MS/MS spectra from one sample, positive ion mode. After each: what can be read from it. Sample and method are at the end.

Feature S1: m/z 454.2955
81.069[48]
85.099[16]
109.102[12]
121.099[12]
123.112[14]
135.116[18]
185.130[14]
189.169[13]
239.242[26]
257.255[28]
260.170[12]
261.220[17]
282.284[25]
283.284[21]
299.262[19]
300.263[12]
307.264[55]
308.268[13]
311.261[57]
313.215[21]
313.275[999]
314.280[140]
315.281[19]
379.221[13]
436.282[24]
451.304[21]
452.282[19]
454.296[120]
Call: Fragments are those of a lysophosphatidylethanolamine. Mass fits LPE 16:0, C21H44NO7P, as [M+H]+. Branching and the place of the chain on the backbone are not determined. Retention time: 443 s.
Peak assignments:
81.069 C6H9+
307.264 C20H35O2+
313.275 C19H37O3+
454.296 C21H45NO7P+ precursor

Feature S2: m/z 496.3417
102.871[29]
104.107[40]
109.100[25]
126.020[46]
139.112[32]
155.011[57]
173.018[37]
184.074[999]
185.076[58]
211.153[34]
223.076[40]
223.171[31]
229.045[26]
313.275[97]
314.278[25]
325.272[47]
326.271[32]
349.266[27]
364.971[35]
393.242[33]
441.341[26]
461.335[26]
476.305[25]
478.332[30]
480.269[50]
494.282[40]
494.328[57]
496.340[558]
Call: LPC 16:0, C24H50NO7P, [M+H]+; lysophosphatidylcholine by its class-specific fragments. Retention time: 450 s.
Peak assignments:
104.107 C5H14NO+
155.011 C3H8O5P+
184.074 C5H15NO4P+
313.275 C19H37O3+
496.340 C24H51NO7P+ precursor

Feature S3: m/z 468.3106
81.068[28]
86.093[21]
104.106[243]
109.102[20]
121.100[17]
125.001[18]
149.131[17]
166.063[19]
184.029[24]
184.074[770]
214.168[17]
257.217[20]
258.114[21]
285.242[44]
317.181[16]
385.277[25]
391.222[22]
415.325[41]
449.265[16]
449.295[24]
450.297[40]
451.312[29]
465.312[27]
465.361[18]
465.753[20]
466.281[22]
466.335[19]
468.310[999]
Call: Fragments are those of a lysophosphatidylcholine. Mass fits LPC 14:0, C22H46NO7P, as [M+H]+. Branching and the place of the chain on the backbone are not determined. Retention time: 404 s.
Peak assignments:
184.074 C5H15NO4P+
285.242 C17H33O3+
450.297 C22H45NO6P+ loss of H2O
468.310 C22H47NO7P+ precursor

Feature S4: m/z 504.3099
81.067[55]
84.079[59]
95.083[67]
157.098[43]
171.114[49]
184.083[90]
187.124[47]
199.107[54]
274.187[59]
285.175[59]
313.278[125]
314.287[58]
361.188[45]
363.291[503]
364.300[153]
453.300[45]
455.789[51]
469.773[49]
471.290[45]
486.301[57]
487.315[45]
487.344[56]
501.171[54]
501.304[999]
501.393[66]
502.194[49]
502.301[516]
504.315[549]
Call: LPE 20:3, C25H46NO7P, [M+H]+; lysophosphatidylethanolamine by its class-specific fragments. Retention time: 458 s.
Peak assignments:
313.278 C22H35N+•
363.291 C23H39O3+
364.300 C19H43NO3P+
486.301 C25H45NO6P+ loss of H2O
504.315 C25H47NO7P+ precursor

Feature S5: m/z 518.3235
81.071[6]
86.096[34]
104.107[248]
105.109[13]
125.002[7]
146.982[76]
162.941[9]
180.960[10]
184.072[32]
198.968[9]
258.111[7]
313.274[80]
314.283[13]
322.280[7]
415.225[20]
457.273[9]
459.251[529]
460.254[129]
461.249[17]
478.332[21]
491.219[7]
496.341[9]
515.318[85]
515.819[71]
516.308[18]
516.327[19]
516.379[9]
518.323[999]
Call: [M+Na]+ of C24H50NO7P. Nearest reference: LPC 16:0; the fit is partial. The spectrum gives chain length, not branching or attachment site. Belongs to lysophosphatidylcholine. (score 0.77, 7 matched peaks). Retention time: 454 s.
Peak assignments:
81.071 C6H9+
86.096 C5H12N+
104.107 C5H14NO+
146.982 C2H5NaO4P+
313.274 C19H37O3+
459.251 C21H41NaO7P+ loss of C3H9N
518.323 C24H50NNaO7P+ precursor

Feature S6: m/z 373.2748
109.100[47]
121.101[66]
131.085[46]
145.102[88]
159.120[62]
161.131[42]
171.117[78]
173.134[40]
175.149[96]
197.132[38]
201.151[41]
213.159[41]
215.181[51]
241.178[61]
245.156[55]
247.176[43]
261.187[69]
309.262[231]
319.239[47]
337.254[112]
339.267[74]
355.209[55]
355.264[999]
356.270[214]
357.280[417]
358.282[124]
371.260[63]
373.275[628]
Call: Composition C24H37O3+; not identified further. Class: Steroids and steroid derivatives. Retention time: 381 s.
Peak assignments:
109.100 C8H13+
121.101 C9H13+
145.102 C11H13+
171.117 C13H15+
175.149 C13H19+
261.187 C17H25O2+
337.254 C24H33O+ loss of 2 H2O
355.264 C24H35O2+ loss of H2O
373.275 C24H37O3+ precursor

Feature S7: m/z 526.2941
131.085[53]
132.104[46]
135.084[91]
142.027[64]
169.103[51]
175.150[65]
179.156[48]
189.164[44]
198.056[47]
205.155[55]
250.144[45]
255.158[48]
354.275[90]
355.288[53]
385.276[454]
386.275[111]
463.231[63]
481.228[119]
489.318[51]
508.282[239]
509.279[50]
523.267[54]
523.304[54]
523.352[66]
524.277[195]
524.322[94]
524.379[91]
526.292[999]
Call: LPE 22:6, C27H44NO7P, [M+H]+; lysophosphatidylethanolamine by its class-specific fragments. Retention time: 435 s.
Peak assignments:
131.085 C10H11+
142.027 C2H9NO4P+
189.164 C14H21+
198.056 C12H8NO2+
250.144 C14H20NO3+
255.158 C14H23O4+
355.288 C24H37NO+•
385.276 C25H37O3+
508.282 C27H43NO6P+ loss of H2O
526.292 C27H45NO7P+ precursor

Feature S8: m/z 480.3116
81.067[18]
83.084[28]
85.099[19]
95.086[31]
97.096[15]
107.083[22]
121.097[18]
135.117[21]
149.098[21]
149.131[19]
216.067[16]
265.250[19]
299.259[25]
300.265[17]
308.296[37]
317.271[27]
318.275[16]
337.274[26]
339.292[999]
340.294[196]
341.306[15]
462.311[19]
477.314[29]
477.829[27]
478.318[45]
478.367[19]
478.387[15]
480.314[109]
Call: lysophosphatidylethanolamine; LPE 18:1; C23H46NO7P; [M+H]+. The chain is known only by its carbons and double bonds. Retention time: 455 s.

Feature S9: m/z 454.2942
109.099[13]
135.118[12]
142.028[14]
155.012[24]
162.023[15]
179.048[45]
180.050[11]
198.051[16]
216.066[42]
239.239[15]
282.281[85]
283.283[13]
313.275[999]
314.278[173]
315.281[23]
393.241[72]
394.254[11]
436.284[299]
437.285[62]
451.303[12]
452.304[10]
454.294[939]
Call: Fragments are those of a lysophosphatidylethanolamine. Mass fits LPE 16:0, C21H44NO7P, as [M+H]+. Retention time: 450 s.
Peak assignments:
282.281 C18H36NO+
313.275 C19H37O3+
393.241 C19H38O6P+ loss of C2H7NO
436.284 C21H43NO6P+ loss of H2O
454.294 C21H45NO7P+ precursor

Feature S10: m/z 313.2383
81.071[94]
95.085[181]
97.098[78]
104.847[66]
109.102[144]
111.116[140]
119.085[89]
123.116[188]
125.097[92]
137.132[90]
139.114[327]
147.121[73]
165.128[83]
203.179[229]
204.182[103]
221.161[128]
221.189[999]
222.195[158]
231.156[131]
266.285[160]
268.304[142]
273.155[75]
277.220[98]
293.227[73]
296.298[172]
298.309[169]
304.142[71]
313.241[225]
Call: Composition C18H33O4+; not identified further. Retention time: 450 s.
Peak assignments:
95.085 C7H11+
109.102 C8H13+
119.085 C9H11+
123.116 C9H15+
125.097 C8H13O+
137.132 C10H17+
165.128 C11H17O+
203.179 C15H23+
221.189 C15H25O+ loss of C3H8O3
313.241 C18H33O4+ precursor

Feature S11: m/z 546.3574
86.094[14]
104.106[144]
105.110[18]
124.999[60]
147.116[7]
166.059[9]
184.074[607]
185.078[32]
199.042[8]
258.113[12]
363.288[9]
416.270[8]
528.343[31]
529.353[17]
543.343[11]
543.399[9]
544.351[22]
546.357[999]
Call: Fragments are those of a lysophosphatidylcholine. Mass fits LPC 20:3, C28H52NO7P, as [M+H]+. The chain is known only by its carbons and double bonds. Retention time: 457 s.
Peak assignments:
124.999 C2H6O4P+
184.074 C5H15NO4P+
528.343 C28H51NO6P+ loss of H2O
546.357 C28H53NO7P+ precursor

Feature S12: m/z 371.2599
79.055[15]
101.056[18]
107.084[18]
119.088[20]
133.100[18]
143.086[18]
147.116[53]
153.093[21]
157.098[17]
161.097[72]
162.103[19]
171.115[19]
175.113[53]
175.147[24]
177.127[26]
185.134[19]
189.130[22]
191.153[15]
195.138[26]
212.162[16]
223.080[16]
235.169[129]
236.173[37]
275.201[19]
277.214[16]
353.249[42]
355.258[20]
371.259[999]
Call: Composition C24H35O3+; not identified further. Retention time: 445 s.
Peak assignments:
79.055 C6H7+
143.086 C11H11+
147.116 C11H15+
161.097 C11H13O+
175.113 C12H15O+
177.127 C12H17O+
195.138 C12H19O2+
235.169 C15H23O2+
275.201 C18H27O2+ loss of C6H8O
353.249 C24H33O2+ loss of H2O
371.259 C24H35O3+ precursor

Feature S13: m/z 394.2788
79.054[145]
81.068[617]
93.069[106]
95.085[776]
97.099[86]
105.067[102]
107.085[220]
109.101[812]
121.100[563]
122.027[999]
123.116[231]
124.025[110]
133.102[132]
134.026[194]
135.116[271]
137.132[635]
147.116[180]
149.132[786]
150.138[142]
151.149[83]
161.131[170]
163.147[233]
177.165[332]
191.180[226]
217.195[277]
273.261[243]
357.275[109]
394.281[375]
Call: Likely formula C23H39NO2S ([M+H]+, ion C23H40NO2S+). Class: Prenol lipids. Retention time: 460 s.
Peak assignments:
79.054 C6H7+
95.085 C7H11+
107.085 C8H11+
109.101 C8H13+
122.027 C3H8NO2S+
133.102 C10H13+
137.132 C10H17+
149.132 C11H17+
151.149 C11H19+
177.165 C13H21+
191.180 C14H23+
217.195 C16H25+
273.261 C17H37S+
394.281 C23H40NO2S+ precursor
Structure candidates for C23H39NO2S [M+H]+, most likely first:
S-geranylgeranyl-cysteine, CC(C)=CCCC(C)=CCCC(C)=CCCC(C)=CCSCC(N)C(=O)O, p=0.46
CC(C)=CCCC(C)=CCCC(C)=CCCC(C)=CCNC(CS)C(=O)O, p=0.05
CC(C)=CCCC(C)=CCC(C=C(C)CCC=C(C)C)SCC(N)C(=O)O, p=0.05
CC(C)=CCCC(C)=CCCC(C)=CCCC(C)=CCOC(=O)C(N)CS, p=0.03
not listed, p=0.41

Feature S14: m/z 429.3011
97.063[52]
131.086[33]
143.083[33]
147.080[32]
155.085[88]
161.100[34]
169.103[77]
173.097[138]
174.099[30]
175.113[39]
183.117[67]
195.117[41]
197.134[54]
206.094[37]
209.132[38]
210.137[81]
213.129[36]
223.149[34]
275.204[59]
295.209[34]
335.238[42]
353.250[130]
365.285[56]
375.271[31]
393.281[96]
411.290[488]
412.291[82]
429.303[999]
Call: Composition C27H41O4+; not identified further. Retention time: 440 s.
Peak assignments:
131.086 C10H11+
147.080 C10H11O+
155.085 C12H11+
175.113 C12H15O+
183.117 C14H15+
195.117 C15H15+
197.134 C15H17+
209.132 C16H17+
223.149 C17H19+
335.238 C24H31O+ loss of C3H10O3
365.285 C26H37O+ loss of CH2O2 + H2O
393.281 C27H37O2+ loss of 2 H2O
411.290 C27H39O3+ loss of H2O
429.303 C27H41O4+ precursor

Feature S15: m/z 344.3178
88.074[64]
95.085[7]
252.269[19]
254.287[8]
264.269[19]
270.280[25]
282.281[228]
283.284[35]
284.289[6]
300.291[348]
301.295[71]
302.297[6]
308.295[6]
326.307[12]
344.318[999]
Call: Likely formula C20H41NO3 ([M+H]+, ion C20H42NO3+). Retention time: 444 s.
Peak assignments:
252.269 C17H34N+ loss of C3H8O3
264.269 C18H34N+ loss of C2H8O3
270.280 C17H36NO+ loss of C3H6O2
282.281 C18H36NO+ loss of C2H6O2
300.291 C18H38NO2+ loss of C2H4O
344.318 C20H42NO3+ precursor
Structure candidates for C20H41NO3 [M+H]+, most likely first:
4-(hydroxymethyl)-2-methyl-6-tetradecyl-1,3-oxazinan-5-ol, CCCCCCCCCCCCCCC1OC(C)NC(CO)C1O, p=0.10
not listed, p=0.90

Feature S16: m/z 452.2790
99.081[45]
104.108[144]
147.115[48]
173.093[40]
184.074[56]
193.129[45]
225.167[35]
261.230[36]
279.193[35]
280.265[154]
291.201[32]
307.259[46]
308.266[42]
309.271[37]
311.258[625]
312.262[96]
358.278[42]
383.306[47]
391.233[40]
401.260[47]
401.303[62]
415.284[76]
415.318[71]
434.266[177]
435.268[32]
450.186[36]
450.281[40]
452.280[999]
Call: Composition C21H43NO7P+; not identified further. Class: Glycerophospholipids. Retention time: 416 s.
Peak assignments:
99.081 C6H11O+
104.108 C5H14NO+
184.074 C5H15NO4P+
311.258 C19H35O3+
434.266 C21H41NO6P+ loss of H2O
452.280 C21H43NO7P+ precursor

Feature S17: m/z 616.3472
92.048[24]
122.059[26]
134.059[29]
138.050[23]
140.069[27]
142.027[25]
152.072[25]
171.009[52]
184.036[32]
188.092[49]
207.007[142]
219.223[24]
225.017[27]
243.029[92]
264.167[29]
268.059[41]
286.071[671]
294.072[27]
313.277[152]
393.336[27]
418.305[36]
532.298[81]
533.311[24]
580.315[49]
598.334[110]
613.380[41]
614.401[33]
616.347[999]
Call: Likely formula C27H54NO12P ([M+H]+, ion C27H55NO12P+). Class: Glycerophospholipids. Retention time: 442 s.
Peak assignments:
188.092 C8H14NO4+
225.017 C6H10O7P+
243.029 C13H7O5+
286.071 C15H12NO5+
313.277 C22H35N+•
393.336 C25H45O3+
598.334 C27H53NO11P+ loss of H2O
616.347 C27H55NO12P+ precursor
Structure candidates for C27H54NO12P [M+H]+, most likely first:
CCCCCCCCCCCCCCCC(=O)OCC(O)COP(=O)(O)OCCNCC1(O)OCC(O)C(O)C1O, p=0.06
CCCCCCCCCCCCCCCC(=O)OCC(O)COC1OC(COP(=O)(O)OCCN)C(O)C(O)C1O (in silico), p=0.06
not listed, p=0.88

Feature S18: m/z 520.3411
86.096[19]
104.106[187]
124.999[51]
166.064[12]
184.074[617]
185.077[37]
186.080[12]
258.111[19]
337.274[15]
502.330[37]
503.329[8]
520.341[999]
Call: [M+H]+ of LPC 18:2, C26H50NO7P (rule-based lipid annotation). Retention time: 439 s.
Peak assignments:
124.999 C2H6O4P+
184.074 C5H15NO4P+
502.330 C26H49NO6P+ loss of H2O
520.341 C26H51NO7P+ precursor

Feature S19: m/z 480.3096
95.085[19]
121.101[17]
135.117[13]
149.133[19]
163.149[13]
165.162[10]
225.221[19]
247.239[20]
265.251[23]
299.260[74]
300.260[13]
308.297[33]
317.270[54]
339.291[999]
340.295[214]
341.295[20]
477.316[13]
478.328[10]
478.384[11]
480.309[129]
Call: lysophosphatidylethanolamine; LPE 18:1; C23H46NO7P; [M+H]+. The chain is known only by its carbons and double bonds. Retention time: 457 s.
Peak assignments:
299.260 C18H35O3+
317.270 C18H37O4+
339.291 C21H39O3+
480.309 C23H47NO7P+ precursor

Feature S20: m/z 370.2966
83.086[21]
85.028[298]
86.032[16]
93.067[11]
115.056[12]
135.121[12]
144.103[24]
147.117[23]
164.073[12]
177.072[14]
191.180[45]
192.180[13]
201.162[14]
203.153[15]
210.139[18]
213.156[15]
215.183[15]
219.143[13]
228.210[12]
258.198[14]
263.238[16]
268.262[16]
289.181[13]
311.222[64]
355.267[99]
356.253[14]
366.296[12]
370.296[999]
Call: Fragments are those of a acylcarnitine. Mass fits CAR 14:1, C21H39NO4, as [M+H]+. The chain is known only by its carbons and double bonds. Retention time: 397 s.
Peak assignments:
83.086 C6H11+
85.028 C4H5O2+
144.103 C7H14NO2+
147.117 C11H15+
191.180 C14H23+
263.238 C18H31O+
311.222 C18H31O4+ loss of C3H9N
370.296 C21H40NO4+ precursor

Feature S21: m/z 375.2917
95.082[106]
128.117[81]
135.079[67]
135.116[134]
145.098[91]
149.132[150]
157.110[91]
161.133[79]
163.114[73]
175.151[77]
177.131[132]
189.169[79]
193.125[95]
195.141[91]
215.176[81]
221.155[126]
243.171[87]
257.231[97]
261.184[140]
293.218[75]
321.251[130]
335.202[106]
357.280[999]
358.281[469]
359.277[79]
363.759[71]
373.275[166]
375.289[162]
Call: Composition C24H39O3+; not identified further. Class: Steroids and steroid derivatives. Retention time: 458 s.
Peak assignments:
135.116 C10H15+
161.133 C12H17+
221.155 C14H21O2+
261.184 C17H25O2+
357.280 C24H37O2+ loss of H2O
375.289 C24H39O3+ precursor

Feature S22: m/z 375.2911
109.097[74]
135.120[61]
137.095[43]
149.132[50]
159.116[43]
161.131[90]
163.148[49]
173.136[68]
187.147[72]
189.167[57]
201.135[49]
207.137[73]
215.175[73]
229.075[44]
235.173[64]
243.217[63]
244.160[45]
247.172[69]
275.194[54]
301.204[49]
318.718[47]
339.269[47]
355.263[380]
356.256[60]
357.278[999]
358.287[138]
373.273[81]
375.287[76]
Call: Composition C24H39O3+; not identified further. Class: Steroids and steroid derivatives. Retention time: 402 s.
Peak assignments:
149.132 C11H17+
163.148 C12H19+
187.147 C14H19+
207.137 C13H19O2+
339.269 C24H35O+ loss of 2 H2O
357.278 C24H37O2+ loss of H2O
358.287 C24H38O2+•
375.287 C24H39O3+ precursor

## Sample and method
Sample origin: Mus musculus
Mass spectrometer: maXis
Preparation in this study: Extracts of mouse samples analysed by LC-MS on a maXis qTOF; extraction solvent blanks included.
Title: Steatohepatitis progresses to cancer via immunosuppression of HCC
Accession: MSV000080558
